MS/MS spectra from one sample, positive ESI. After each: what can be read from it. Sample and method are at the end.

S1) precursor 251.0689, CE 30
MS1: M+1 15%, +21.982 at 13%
76.022/33 "C2H6NS+ (C6H9NO5 lost)"
98.984/19
130.032/9 "C5H8NOS+ (C3H7NO4 lost)"
148.043/100 "C5H10NO2S+ (C3H5NO3 lost)"
162.022/4 "C5H8NO3S+ (C3H7NO2 lost)"
176.038/15 "C6H10NO3S+ (C2H5NO2 lost)"
233.059/5 "C8H13N2O4S+ (H2O lost)"
Interpretation: Ion C8H15N2O5S+, likely [M+H]+ of C8H14N2O5S; structure open. Class: Carboxylic acids and derivatives. Estimated probability 1.00. RT 210 s.
Structure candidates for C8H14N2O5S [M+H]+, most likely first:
  CC(O)C(=O)NC(CS)C(=O)NCC(=O)O (in silico): 0.21
  something else: 0.79

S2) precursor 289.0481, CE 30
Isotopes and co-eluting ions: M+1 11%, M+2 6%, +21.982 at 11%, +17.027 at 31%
107.050/6 "C7H7O+ (C3H6N2O5S lost)"
116.016/5 "C4H6NOS+ (C6H7NO5 lost)"
119.086/38 "C9H11+ (CH2N2O6S lost)"
135.080/15 "C9H11O+ (CH2N2O5S lost)"
140.017/6 "C6H6NOS+ (C4H7NO5 lost)"
158.027/14 "C6H8NO2S+ (C4H5NO4 lost)"
186.023/100 "C7H8NO3S+ (C3H5NO3 lost)"
214.017/32 "C8H8NO4S+ (C2H5NO2 lost)"
243.044/72 "C9H11N2O4S+ (CH2O2 lost)"
Interpretation: Composition C10H13N2O6S+; not identified further. Class: Carboxylic acids and derivatives. Estimated probability 0.99. RT 231 s.

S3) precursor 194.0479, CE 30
58.066/9
76.022/61 "C2H6NS+ (C4H6O4 lost)"
89.941/11
105.001/11 "C3H5O2S+ (C3H7NO2 lost)"
107.951/8
122.028/100 "C3H8NO2S+ (C3H4O2 lost)"
130.033/14
135.044/16
148.043/66 "C5H10NO2S+ (CH2O2 lost)"
176.038/8 "C6H10NO3S+ (H2O lost)"
Interpretation: Level 3: related to the [M+H]+ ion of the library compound, CCC(=O)NC(CS)C(=O)O, with +O (+15.9949 Da). Formula C6H11NO4S, [M+H]+. Treat the relationship as a lead only. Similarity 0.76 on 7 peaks. RT 224 s.

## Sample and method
Organism: Homo sapiens
Mass spectrometer: Agilent 6545 QTOF
Sample metadata: strain: MDA-MB-231; extract: 80% methanol; genotype: control (empty vector); material: breast cancer cells; chromatography: Reversed phase; Agilent InfityLab Poroshell 120 SB-C18 (100 x 2.1mm, 2.7um)
Study: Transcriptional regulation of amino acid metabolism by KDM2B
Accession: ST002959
